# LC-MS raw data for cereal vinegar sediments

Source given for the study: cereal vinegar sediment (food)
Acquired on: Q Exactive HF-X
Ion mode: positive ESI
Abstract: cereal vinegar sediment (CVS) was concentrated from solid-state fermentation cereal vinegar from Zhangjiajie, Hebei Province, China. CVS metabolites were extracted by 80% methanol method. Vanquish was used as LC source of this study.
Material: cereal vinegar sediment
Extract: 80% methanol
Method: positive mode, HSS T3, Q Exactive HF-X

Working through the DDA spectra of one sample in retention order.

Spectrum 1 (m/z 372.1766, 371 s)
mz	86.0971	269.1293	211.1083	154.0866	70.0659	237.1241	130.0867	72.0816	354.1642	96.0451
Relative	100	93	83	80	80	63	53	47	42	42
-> Best formula C16H25N3O7 as [M+H]+; not identified further.
Peak assignments: m/z 237.1241 C12H17N2O3+ (C4H9NO4 lost) | m/z 211.1083 C10H15N2O3+ (C6H11NO4 lost) | m/z 154.0866 C8H12NO2+ | m/z 130.0867 C6H12NO2+ | m/z 96.0451 C5H6NO+ | m/z 86.0971 C5H12N+ | m/z 72.0816 C4H10N+ | m/z 70.0659 C4H8N+

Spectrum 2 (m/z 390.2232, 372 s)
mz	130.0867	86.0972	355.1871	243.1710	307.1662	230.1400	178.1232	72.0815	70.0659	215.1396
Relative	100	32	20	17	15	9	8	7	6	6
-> Composition C17H32N3O7+; not identified further.
Peak assignments: m/z 355.1871 C17H27N2O6+ (H2O + NH3 lost) | m/z 307.1662 C16H23N2O4+ (CH9NO3 lost) | m/z 243.1710 C12H23N2O3+ (C5H9NO4 lost) | m/z 230.1400 C11H20NO4+ (C6H12N2O3 lost) | m/z 215.1396 C10H19N2O3+ (C7H13NO4 lost) | m/z 178.1232 C11H16NO+ | m/z 130.0867 C6H12NO2+ | m/z 86.0972 C5H12N+ | m/z 72.0815 C4H10N+ | m/z 70.0659 C4H8N+

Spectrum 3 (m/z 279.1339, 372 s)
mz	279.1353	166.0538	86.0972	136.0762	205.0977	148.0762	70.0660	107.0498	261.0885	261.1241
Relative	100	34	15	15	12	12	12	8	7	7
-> Ion formula probably C14H19N2O4+. Possibly formed in the source.
Peak assignments: m/z 279.1353 C14H19N2O4+ (precursor) | m/z 261.1241 C14H17N2O3+ (H2O lost) | m/z 205.0977 C11H13N2O2+ (C3H6O2 lost) | m/z 166.0538 C11H6N2+• | m/z 148.0762 C9H10NO+ (C5H9NO3 lost) | m/z 136.0762 C8H10NO+ (C6H9NO3 lost) | m/z 107.0498 C7H7O+ (C7H12N2O3 lost) | m/z 86.0972 C5H12N+ (C9H7NO4 lost) | m/z 70.0660 C4H8N+

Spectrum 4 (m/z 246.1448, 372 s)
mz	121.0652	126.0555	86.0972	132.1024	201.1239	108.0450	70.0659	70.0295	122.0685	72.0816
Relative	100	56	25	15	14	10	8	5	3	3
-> Likely formula C10H19N3O4 ([M+H]+, ion C10H20N3O4+).
Peak assignments: m/z 201.1239 C9H17N2O3+ (CH3NO lost) | m/z 132.1024 C6H14NO2+ (C4H6N2O2 lost) | m/z 126.0555 C6H8NO2+ (C4H12N2O2 lost) | m/z 121.0652 C8H9O+ (C2H11N3O3 lost) | m/z 108.0450 C6H6NO+ (C4H14N2O3 lost) | m/z 86.0972 C5H12N+ (C5H8N2O4 lost) | m/z 70.0659 C4H8N+ (C6H12N2O4 lost) | m/z 70.0295 C3H4NO+ (C7H16N2O3 lost)

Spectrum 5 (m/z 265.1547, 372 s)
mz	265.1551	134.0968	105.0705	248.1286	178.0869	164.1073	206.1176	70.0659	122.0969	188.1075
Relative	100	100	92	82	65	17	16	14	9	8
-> Composition C14H21N2O3+; not identified further.
Peak assignments: m/z 265.1551 C14H21N2O3+ (precursor) | m/z 248.1286 C14H18NO3+ (NH3 lost) | m/z 206.1176 C12H16NO2+ (C2H5NO lost) | m/z 188.1075 C12H14NO+ (C2H7NO2 lost) | m/z 178.0869 C10H12NO2+ (C4H9NO lost) | m/z 164.1073 C10H14NO+ (C4H7NO2 lost) | m/z 134.0968 C9H12N+ (C5H9NO3 lost) | m/z 122.0969 C8H12N+ (C6H9NO3 lost) | m/z 105.0705 C8H9+ (C6H12N2O3 lost) | m/z 70.0659 C4H8N+ (C10H13NO3 lost)

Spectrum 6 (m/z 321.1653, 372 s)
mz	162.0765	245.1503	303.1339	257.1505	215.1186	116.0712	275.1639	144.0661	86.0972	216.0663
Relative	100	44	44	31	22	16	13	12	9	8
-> Likely formula C13H24N2O7 ([M+H]+, ion C13H25N2O7+).
Peak assignments: m/z 257.1505 C12H21N2O4+ (CH2O2 + H2O lost) | m/z 245.1503 C11H21N2O4+ (C2H4O3 lost) | m/z 162.0765 C6H12NO4+ (C7H13NO3 lost) | m/z 144.0661 C6H10NO3+ (C7H15NO4 lost) | m/z 116.0712 C5H10NO2+ | m/z 86.0972 C5H12N+

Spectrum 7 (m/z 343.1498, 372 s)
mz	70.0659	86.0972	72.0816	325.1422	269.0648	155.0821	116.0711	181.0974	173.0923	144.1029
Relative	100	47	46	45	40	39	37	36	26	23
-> Ion formula probably C15H23N2O7+.
Peak assignments: m/z 181.0974 C9H13N2O2+ (C6H10O5 lost) | m/z 173.0923 C7H13N2O3+ (C8H10O4 lost) | m/z 155.0821 C7H11N2O2+ (C8H12O5 lost) | m/z 144.1029 C7H14NO2+ (C8H9NO5 lost) | m/z 116.0711 C5H10NO2+ | m/z 86.0972 C5H12N+ | m/z 72.0816 C4H10N+ | m/z 70.0659 C4H8N+

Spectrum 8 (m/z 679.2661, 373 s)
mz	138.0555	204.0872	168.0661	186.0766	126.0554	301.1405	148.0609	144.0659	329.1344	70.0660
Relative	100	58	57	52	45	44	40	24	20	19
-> Level 2: (NAG)(anNAM)-Ae | C27H42N4O16 | [M+H]+ | OC1C(O)C(CO)OC(OC2C3COC(O3)C(NC(C)=O)C2OC(C)C(=O)NC(C)C(=O)NC(CCC(=O)O)C(=O)O)C1NC(C)=O.
Peak assignments: m/z 301.1405 C13H21N2O6+ | m/z 204.0872 C8H14NO5+ HexNAc oxonium | m/z 186.0766 C8H12NO4+ | m/z 168.0661 C8H10NO3+ | m/z 148.0609 C5H10NO4+ | m/z 144.0659 C6H10NO3+ | m/z 138.0555 C7H8NO2+ | m/z 126.0554 C6H8NO2+

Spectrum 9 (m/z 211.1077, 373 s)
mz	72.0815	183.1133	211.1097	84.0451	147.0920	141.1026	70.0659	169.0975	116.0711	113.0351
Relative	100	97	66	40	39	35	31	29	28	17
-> Composition C10H15N2O3+; not identified further. Likely class: Carboxylic acids and derivatives.
Peak assignments: m/z 211.1097 C10H15N2O3+ (precursor) | m/z 183.1133 C9H15N2O2+ (CO lost) | m/z 169.0975 C8H13N2O2+ (C2H2O lost) | m/z 147.0920 C9H11N2+ (CH2O2 + H2O lost) | m/z 141.1026 C7H13N2O+ (C3H2O2 lost) | m/z 116.0711 C5H10NO2+ (C5H5NO lost) | m/z 113.0351 C4H5N2O2+ (C6H10O lost) | m/z 84.0451 C4H6NO+ (C6H9NO2 lost) | m/z 72.0815 C4H10N+ (C6H5NO3 lost) | m/z 70.0659 C4H8N+ (C6H7NO3 lost)

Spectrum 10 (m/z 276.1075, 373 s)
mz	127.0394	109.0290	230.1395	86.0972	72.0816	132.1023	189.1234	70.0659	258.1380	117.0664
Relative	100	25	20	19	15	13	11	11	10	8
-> Composition C11H18NO7+; not identified further.
Peak assignments: m/z 127.0394 C6H7O3+ (C5H11NO4 lost) | m/z 109.0290 C6H5O2+ (C5H13NO5 lost)

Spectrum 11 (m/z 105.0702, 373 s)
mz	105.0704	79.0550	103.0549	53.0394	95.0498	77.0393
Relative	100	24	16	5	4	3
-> Composition C8H9+; not identified further.
Peak assignments: m/z 105.0704 C8H9+ (precursor) | m/z 79.0550 C6H7+ (C2H2 lost) | m/z 77.0393 C6H5+ (C2H4 lost) | m/z 53.0394 C4H5+ (C4H4 lost)

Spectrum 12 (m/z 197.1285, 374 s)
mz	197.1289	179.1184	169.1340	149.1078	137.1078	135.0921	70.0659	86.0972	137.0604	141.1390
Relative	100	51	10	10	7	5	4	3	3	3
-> Composition C10H17N2O2+; not identified further.
Peak assignments: m/z 197.1289 C10H17N2O2+ (precursor) | m/z 179.1184 C10H15N2O+ (H2O lost) | m/z 169.1340 C9H17N2O+ (CO lost) | m/z 149.1078 C9H13N2+ (CH4O2 lost) | m/z 141.1390 C8H17N2+ (C2O2 lost) | m/z 137.1078 C8H13N2+ (C2H4O2 lost) | m/z 137.0604 C8H9O2+ (C2H8N2 lost) | m/z 135.0921 C8H11N2+ (C2H6O2 lost) | m/z 86.0972 C5H12N+ (C5H5NO2 lost) | m/z 70.0659 C4H8N+ (C6H9NO2 lost)

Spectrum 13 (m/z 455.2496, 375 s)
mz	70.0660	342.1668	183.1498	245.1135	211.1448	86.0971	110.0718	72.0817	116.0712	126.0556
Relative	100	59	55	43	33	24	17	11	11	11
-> Likely formula C21H34N4O7 ([M+H]+, ion C21H35N4O7+).
Peak assignments: m/z 342.1668 C15H24N3O6+ (C6H11NO lost) | m/z 245.1135 C10H17N2O5+ | m/z 211.1448 C11H19N2O2+ | m/z 183.1498 C10H19N2O+ | m/z 126.0556 C6H8NO2+ | m/z 116.0712 C5H10NO2+ | m/z 110.0718 C5H8N3+ | m/z 86.0971 C5H12N+ | m/z 72.0817 C4H10N+ | m/z 70.0660 C4H8N+

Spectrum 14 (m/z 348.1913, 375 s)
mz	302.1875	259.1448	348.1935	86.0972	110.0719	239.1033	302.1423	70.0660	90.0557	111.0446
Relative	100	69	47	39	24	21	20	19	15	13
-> Ion formula probably C18H26N3O4+.
Peak assignments: m/z 348.1935 C18H26N3O4+ (precursor) | m/z 302.1875 C17H24N3O2+ (CH2O2 lost) | m/z 259.1448 C15H19N2O2+ (C3H7NO2 lost) | m/z 239.1033 C11H15N2O4+ (C7H11N lost) | m/z 111.0446 C6H7O2+ | m/z 110.0719 C5H8N3+ | m/z 90.0557 C3H8NO2+ | m/z 86.0972 C5H12N+ | m/z 70.0660 C4H8N+

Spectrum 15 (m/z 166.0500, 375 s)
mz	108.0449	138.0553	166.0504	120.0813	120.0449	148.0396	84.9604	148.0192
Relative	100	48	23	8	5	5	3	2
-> Composition C8H8NO3+; not identified further.
Peak assignments: m/z 166.0504 C8H8NO3+ (precursor) | m/z 148.0396 C8H6NO2+ (H2O lost) | m/z 138.0553 C7H8NO2+ (CO lost) | m/z 120.0449 C7H6NO+ (CH2O2 lost) | m/z 108.0449 C6H6NO+ (C2H2O2 lost)

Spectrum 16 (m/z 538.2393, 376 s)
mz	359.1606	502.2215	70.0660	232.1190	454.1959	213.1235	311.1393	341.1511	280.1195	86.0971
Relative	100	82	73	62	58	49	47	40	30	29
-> Likely formula C25H35N3O10 ([M+H]+, ion C25H36N3O10+).
Peak assignments: m/z 502.2215 C25H32N3O8+ (2 H2O lost) | m/z 454.1959 C21H30N2O9+• | m/z 359.1606 C19H23N2O5+ (C6H13NO5 lost) | m/z 341.1511 C19H21N2O4+ (C6H15NO6 lost) | m/z 311.1393 C18H19N2O3+ | m/z 280.1195 C14H18NO5+ | m/z 232.1190 C10H18NO5+ | m/z 213.1235 C10H17N2O3+ | m/z 86.0971 C5H12N+ | m/z 70.0660 C4H8N+
Candidates for C25H35N3O10 [M+H]+, with the chance of each: 0.08 O=C(CN1CCCC1C(=O)NC(Cc1ccc(O)cc1)C(=O)N1CCCC1C(=O)O)C(O)C(O)C(O)CO (in silico) | 0.03 O=C(CNC(Cc1ccc(O)cc1)C(=O)N1CCCC1C(=O)N1CCCC1C(=O)O)C(O)C(O)C(O)CO (in silico) | 0.89 other

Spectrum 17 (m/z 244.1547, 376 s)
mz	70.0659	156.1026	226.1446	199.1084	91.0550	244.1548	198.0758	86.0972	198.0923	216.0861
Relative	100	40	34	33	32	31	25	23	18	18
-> Composition C12H22NO4+; not identified further.
Peak assignments: m/z 244.1548 C12H22NO4+ (precursor) | m/z 226.1446 C12H20NO3+ (H2O lost) | m/z 156.1026 C8H14NO2+ (C4H8O2 lost) | m/z 91.0550 C7H7+ (C5H15NO4 lost) | m/z 86.0972 C5H12N+ (C7H10O4 lost) | m/z 70.0659 C4H8N+ (C8H14O4 lost)

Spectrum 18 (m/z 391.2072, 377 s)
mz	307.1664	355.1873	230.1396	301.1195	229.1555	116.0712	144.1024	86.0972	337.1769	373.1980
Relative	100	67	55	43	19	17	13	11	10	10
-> Likely formula C17H30N2O8 ([M+H]+, ion C17H31N2O8+). Likely class: Carboxylic acids and derivatives.
Peak assignments: m/z 373.1980 C17H29N2O7+ (H2O lost) | m/z 355.1873 C17H27N2O6+ (2 H2O lost) | m/z 337.1769 C17H25N2O5+ (3 H2O lost) | m/z 307.1664 C16H23N2O4+ (CH8O4 lost) | m/z 230.1396 C11H20NO4+ (C6H11NO4 lost) | m/z 229.1555 C11H21N2O3+ (C6H10O5 lost) | m/z 144.1024 C7H14NO2+ | m/z 116.0712 C5H10NO2+ | m/z 86.0972 C5H12N+
Candidates for C17H30N2O8 [M+H]+, with the chance of each: 0.15 CC(C)CC(NCC(=O)C(O)C(O)C(O)CO)C(=O)N1CCCC1C(=O)O (in silico) | 0.85 other

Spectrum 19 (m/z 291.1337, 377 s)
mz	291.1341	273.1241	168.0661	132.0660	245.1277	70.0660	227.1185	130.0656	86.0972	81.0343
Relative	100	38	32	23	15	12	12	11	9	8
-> Composition C15H19N2O4+; not identified further.
Peak assignments: m/z 291.1341 C15H19N2O4+ (precursor) | m/z 273.1241 C15H17N2O3+ (H2O lost) | m/z 227.1185 C14H15N2O+ (CH2O2 + H2O lost) | m/z 168.0661 C8H10NO3+ (C7H9NO lost) | m/z 132.0660 C5H10NO3+ (C10H9NO lost) | m/z 130.0656 C9H8N+ (C6H11NO4 lost) | m/z 86.0972 C5H12N+ | m/z 81.0343 C5H5O+ | m/z 70.0660 C4H8N+

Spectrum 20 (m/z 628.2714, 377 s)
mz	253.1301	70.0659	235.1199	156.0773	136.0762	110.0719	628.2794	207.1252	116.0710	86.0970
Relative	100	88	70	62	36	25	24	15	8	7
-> Likely formula C29H37N7O9 ([M+H]+, ion C29H38N7O9+).
Peak assignments: m/z 628.2794 C29H38N7O9+ (precursor) | m/z 235.1199 C11H15N4O2+ | m/z 207.1252 C10H15N4O+ | m/z 156.0773 C6H10N3O2+ | m/z 136.0762 C8H10NO+ | m/z 116.0710 C5H10NO2+ | m/z 110.0719 C5H8N3+ | m/z 86.0970 C5H12N+ | m/z 70.0659 C4H8N+

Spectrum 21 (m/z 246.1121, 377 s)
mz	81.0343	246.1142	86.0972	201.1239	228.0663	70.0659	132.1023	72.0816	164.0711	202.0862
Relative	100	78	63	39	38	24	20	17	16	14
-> Composition C14H16NO3+; not identified further.
Peak assignments: m/z 246.1142 C14H16NO3+ (precursor) | m/z 202.0862 C12H12NO2+ (C2H4O lost) | m/z 164.0711 C9H10NO2+ (C5H6O lost) | m/z 81.0343 C5H5O+ (C9H11NO2 lost) | m/z 72.0816 C4H10N+ (C10H6O3 lost) | m/z 70.0659 C4H8N+ (C10H8O3 lost)

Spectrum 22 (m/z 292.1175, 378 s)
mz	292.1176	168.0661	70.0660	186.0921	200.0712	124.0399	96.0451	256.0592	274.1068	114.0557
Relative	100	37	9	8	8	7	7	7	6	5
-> Composition C15H18NO5+; not identified further.
Peak assignments: m/z 292.1176 C15H18NO5+ (precursor) | m/z 200.0712 C12H10NO2+ (C3H8O3 lost) | m/z 186.0921 C12H12NO+ (C3H6O4 lost) | m/z 168.0661 C8H10NO3+ (C7H8O2 lost) | m/z 124.0399 C6H6NO2+ (C9H12O3 lost) | m/z 114.0557 C5H8NO2+ (C10H10O3 lost) | m/z 96.0451 C5H6NO+ (C10H12O4 lost) | m/z 70.0660 C4H8N+

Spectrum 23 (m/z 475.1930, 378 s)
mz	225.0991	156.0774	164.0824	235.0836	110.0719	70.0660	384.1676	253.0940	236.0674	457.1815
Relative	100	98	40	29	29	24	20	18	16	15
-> Likely formula C21H26N6O7 ([M+H]+, ion C21H27N6O7+). Likely class: Polypeptides.
Peak assignments: m/z 384.1676 C19H22N5O4+ (C2H5NO3 lost) | m/z 253.0940 C10H13N4O4+ | m/z 236.0674 C10H10N3O4+ | m/z 235.0836 C10H11N4O3+ | m/z 225.0991 C9H13N4O3+ | m/z 164.0824 C8H10N3O+ | m/z 156.0774 C6H10N3O2+ | m/z 110.0719 C5H8N3+ | m/z 70.0660 C4H8N+

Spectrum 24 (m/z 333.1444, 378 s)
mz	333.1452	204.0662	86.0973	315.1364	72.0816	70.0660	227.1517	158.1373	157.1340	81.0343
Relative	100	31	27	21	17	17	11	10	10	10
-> Ion formula probably C17H21N2O5+.
Peak assignments: m/z 333.1452 C17H21N2O5+ (precursor) | m/z 315.1364 C17H19N2O4+ (H2O lost) | m/z 204.0662 C11H10NO3+ (C6H11NO2 lost) | m/z 86.0973 C5H12N+ | m/z 81.0343 C5H5O+ | m/z 72.0816 C4H10N+ | m/z 70.0660 C4H8N+

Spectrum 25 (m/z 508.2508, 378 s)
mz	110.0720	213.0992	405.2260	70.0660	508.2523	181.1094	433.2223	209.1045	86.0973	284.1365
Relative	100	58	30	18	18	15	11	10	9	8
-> Likely formula C22H33N7O7 ([M+H]+, ion C22H34N7O7+).
Peak assignments: m/z 508.2523 C22H34N7O7+ (precursor) | m/z 433.2223 C20H29N6O5+ (C2H5NO2 lost) | m/z 405.2260 C19H29N6O4+ (C3H5NO3 lost) | m/z 284.1365 C11H18N5O4+ | m/z 213.0992 C8H13N4O3+ | m/z 209.1045 C9H13N4O2+ | m/z 181.1094 C8H13N4O+ | m/z 110.0720 C5H8N3+ | m/z 86.0973 C5H12N+ | m/z 70.0660 C4H8N+

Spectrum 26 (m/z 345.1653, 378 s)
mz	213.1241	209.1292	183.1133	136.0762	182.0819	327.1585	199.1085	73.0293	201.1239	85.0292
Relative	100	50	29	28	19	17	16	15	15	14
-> Likely formula C15H24N2O7 ([M+H]+, ion C15H25N2O7+).
Peak assignments: m/z 213.1241 C10H17N2O3+ (C5H8O4 lost) | m/z 209.1292 C11H17N2O2+ (C4H8O5 lost) | m/z 201.1239 C9H17N2O3+ (C6H8O4 lost) | m/z 199.1085 C9H15N2O3+ (C6H10O4 lost) | m/z 183.1133 C9H15N2O2+ (C6H10O5 lost) | m/z 182.0819 C9H12NO3+ (C6H13NO4 lost) | m/z 136.0762 C8H10NO+ | m/z 85.0292 C4H5O2+ | m/z 73.0293 C3H5O2+

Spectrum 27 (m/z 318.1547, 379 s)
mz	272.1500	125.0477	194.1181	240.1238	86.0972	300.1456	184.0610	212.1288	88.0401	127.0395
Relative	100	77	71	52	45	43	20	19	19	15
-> Composition C14H24NO7+; not identified further.
Peak assignments: m/z 300.1456 C14H22NO6+ (H2O lost) | m/z 272.1500 C13H22NO5+ (CH2O2 lost) | m/z 240.1238 C12H18NO4+ (C2H6O3 lost) | m/z 212.1288 C11H18NO3+ (C3H6O4 lost) | m/z 194.1181 C11H16NO2+ (C3H8O5 lost) | m/z 184.0610 C8H10NO4+ (C6H14O3 lost) | m/z 127.0395 C6H7O3+ (C8H17NO4 lost) | m/z 125.0477 C6H7NO2+• | m/z 88.0401 C3H6NO2+ | m/z 86.0972 C5H12N+

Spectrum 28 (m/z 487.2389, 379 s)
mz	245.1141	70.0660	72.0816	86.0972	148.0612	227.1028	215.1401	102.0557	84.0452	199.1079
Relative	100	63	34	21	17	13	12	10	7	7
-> Likely formula C21H34N4O9 ([M+H]+, ion C21H35N4O9+).
Peak assignments: m/z 245.1141 C10H17N2O5+ | m/z 227.1028 C10H15N2O4+ | m/z 215.1401 C10H19N2O3+ | m/z 199.1079 C9H15N2O3+ | m/z 148.0612 C5H10NO4+ | m/z 102.0557 C4H8NO2+ | m/z 86.0972 C5H12N+ | m/z 84.0452 C4H6NO+ | m/z 72.0816 C4H10N+ | m/z 70.0660 C4H8N+
Candidates for C21H34N4O9 [M+H]+, with the chance of each: 0.07 CC(C)CC(N)C(=O)NC(CCC(=O)O)C(=O)N1CCCC1C(=O)NC(CCC(=O)O)C(=O)O (in silico) | 0.05 CCC(C)C(N)C(=O)NC(CCC(=O)O)C(=O)N1CCCC1C(=O)NC(CCC(=O)O)C(=O)O (in silico) | 0.88 other

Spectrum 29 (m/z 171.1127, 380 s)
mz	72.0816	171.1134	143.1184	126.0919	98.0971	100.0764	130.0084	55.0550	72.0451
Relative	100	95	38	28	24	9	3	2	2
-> Composition C8H15N2O2+; not identified further. Likely class: Carboxylic acids and derivatives.
Peak assignments: m/z 171.1134 C8H15N2O2+ (precursor) | m/z 143.1184 C7H15N2O+ (CO lost) | m/z 126.0919 C7H12NO+ (CH3NO lost) | m/z 100.0764 C5H10NO+ (C3H5NO lost) | m/z 98.0971 C6H12N+ (C2H3NO2 lost) | m/z 72.0816 C4H10N+ (C4H5NO2 lost)

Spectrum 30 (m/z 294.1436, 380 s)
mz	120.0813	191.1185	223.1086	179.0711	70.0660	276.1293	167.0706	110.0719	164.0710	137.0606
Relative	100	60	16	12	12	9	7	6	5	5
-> Likely formula C14H19N3O4 ([M+H]+, ion C14H20N3O4+).
Peak assignments: m/z 223.1086 C11H15N2O3+ (C3H5NO lost) | m/z 191.1185 C11H15N2O+ (C3H5NO3 lost) | m/z 179.0711 C10H11O3+ (C4H9N3O lost) | m/z 167.0706 C9H11O3+ (C5H9N3O lost) | m/z 164.0710 C9H10NO2+ (C5H10N2O2 lost) | m/z 137.0606 C8H9O2+ (C6H11N3O2 lost) | m/z 120.0813 C8H10N+ (C6H10N2O4 lost) | m/z 110.0719 C5H8N3+ (C9H12O4 lost) | m/z 70.0660 C4H8N+

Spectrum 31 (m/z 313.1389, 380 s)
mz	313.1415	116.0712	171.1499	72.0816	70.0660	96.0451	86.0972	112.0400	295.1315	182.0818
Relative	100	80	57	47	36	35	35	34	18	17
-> Likely formula C14H20N2O6 ([M+H]+, ion C14H21N2O6+).
Peak assignments: m/z 313.1415 C14H21N2O6+ (precursor) | m/z 182.0818 C9H12NO3+ (C5H9NO3 lost) | m/z 116.0712 C5H10NO2+ (C9H11NO4 lost) | m/z 112.0400 C5H6NO2+ | m/z 96.0451 C5H6NO+ | m/z 86.0972 C5H12N+ | m/z 72.0816 C4H10N+ | m/z 70.0660 C4H8N+

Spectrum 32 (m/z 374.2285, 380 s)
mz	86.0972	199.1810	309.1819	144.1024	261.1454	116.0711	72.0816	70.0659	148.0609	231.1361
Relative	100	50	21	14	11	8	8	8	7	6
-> Likely formula C17H31N3O6 ([M+H]+, ion C17H32N3O6+).
Peak assignments: m/z 309.1819 C16H25N2O4+ (CH7NO2 lost) | m/z 261.1454 C11H21N2O5+ (C6H11NO lost) | m/z 199.1810 C11H23N2O+ (C6H9NO5 lost) | m/z 148.0609 C5H10NO4+ | m/z 144.1024 C7H14NO2+ | m/z 116.0711 C5H10NO2+ | m/z 86.0972 C5H12N+ | m/z 72.0816 C4H10N+ | m/z 70.0659 C4H8N+
Candidates for C17H31N3O6 [M+H]+, with the chance of each: 0.06 Ile-Ile-Glu, CCC(C)C(N)C(=O)NC(C(=O)NC(CCC(=O)O)C(=O)O)C(C)CC | 0.06 Leu-Leu-Glu, CC(C)CC(N)C(=O)NC(CC(C)C)C(=O)NC(CCC(=O)O)C(=O)O | 0.05 Ile-Leu-Glu, CCC(C)C(N)C(=O)NC(CC(C)C)C(=O)NC(CCC(=O)O)C(=O)O | 0.83 other

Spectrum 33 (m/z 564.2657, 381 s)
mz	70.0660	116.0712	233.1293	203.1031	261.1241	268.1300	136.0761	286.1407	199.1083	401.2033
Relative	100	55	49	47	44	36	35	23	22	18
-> Likely formula C26H37N5O9 ([M+H]+, ion C26H38N5O9+). Likely class: Polypeptides.
Peak assignments: m/z 286.1407 C12H20N3O5+ | m/z 268.1300 C12H18N3O4+ | m/z 261.1241 C14H17N2O3+ | m/z 233.1293 C13H17N2O2+ | m/z 203.1031 C8H15N2O4+ | m/z 199.1083 C9H15N2O3+ | m/z 136.0761 C8H10NO+ | m/z 116.0712 C5H10NO2+ | m/z 70.0660 C4H8N+
Candidates for C26H37N5O9 [M+H]+, with the chance of each: 0.10 CC(O)C(NC(=O)C1CCCN1C(=O)C(N)Cc1ccc(O)cc1)C(=O)NC(CO)C(=O)N1CCCC1C(=O)O (in silico) | 0.90 other

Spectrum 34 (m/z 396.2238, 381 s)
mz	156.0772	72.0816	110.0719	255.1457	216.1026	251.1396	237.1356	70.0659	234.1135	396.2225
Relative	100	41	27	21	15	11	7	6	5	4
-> Likely formula C18H29N5O5 ([M+H]+, ion C18H30N5O5+).
Peak assignments: m/z 396.2225 C18H30N5O5+ (precursor) | m/z 255.1457 C11H19N4O3+ (C7H11NO2 lost) | m/z 251.1396 C13H19N2O3+ (C5H11N3O2 lost) | m/z 237.1356 C11H17N4O2+ (C7H13NO3 lost) | m/z 234.1135 C13H16NO3+ (C5H14N4O2 lost) | m/z 216.1026 C13H14NO2+ (C5H16N4O3 lost) | m/z 156.0772 C6H10N3O2+ | m/z 110.0719 C5H8N3+ | m/z 72.0816 C4H10N+ | m/z 70.0659 C4H8N+

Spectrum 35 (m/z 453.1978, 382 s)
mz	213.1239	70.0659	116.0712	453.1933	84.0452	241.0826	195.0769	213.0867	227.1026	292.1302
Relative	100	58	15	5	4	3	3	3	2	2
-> Composition C20H29N4O8+; not identified further.
Peak assignments: m/z 213.1239 C10H17N2O3+ | m/z 116.0712 C5H10NO2+ | m/z 70.0659 C4H8N+

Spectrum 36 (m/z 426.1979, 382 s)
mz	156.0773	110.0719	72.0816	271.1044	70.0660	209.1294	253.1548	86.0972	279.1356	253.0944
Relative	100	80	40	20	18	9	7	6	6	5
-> Likely formula C18H27N5O7 ([M+H]+, ion C18H28N5O7+). Likely class: Polypeptides.
Peak assignments: m/z 279.1356 C14H19N2O4+ (C4H9N3O3 lost) | m/z 271.1044 C10H15N4O5+ (C8H13NO2 lost) | m/z 253.0944 C10H13N4O4+ (C8H15NO3 lost) | m/z 209.1294 C11H17N2O2+ | m/z 156.0773 C6H10N3O2+ | m/z 110.0719 C5H8N3+ | m/z 86.0972 C5H12N+ | m/z 72.0816 C4H10N+ | m/z 70.0660 C4H8N+

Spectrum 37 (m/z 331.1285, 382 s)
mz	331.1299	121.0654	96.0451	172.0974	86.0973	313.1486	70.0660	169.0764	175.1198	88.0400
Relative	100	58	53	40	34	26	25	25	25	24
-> Formula C17H18N2O5 ([M+H]+), rings plus double bonds: 10. No structure assigned.
Peak assignments: m/z 331.1299 C17H19N2O5+ (precursor) | m/z 172.0974 C8H14NO3+ (C9H5NO2 lost) | m/z 169.0764 C11H9N2+ (C6H10O5 lost) | m/z 121.0654 C8H9O+ | m/z 96.0451 C5H6NO+ | m/z 88.0400 C3H6NO2+ | m/z 86.0973 C5H12N+ | m/z 70.0660 C4H8N+

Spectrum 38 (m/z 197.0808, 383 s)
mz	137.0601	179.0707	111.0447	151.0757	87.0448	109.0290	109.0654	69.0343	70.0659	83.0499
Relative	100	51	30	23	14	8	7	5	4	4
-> Likely formula C10H12O4 ([M+H]+, ion C10H13O4+).
Peak assignments: m/z 179.0707 C10H11O3+ (H2O lost) | m/z 151.0757 C9H11O2+ (CH2O2 lost) | m/z 137.0601 C8H9O2+ (C2H4O2 lost) | m/z 111.0447 C6H7O2+ (C4H6O2 lost) | m/z 109.0654 C7H9O+ (C3H4O3 lost) | m/z 109.0290 C6H5O2+ (C4H8O2 lost) | m/z 87.0448 C4H7O2+ (C6H6O2 lost) | m/z 69.0343 C4H5O+ (C6H8O3 lost)
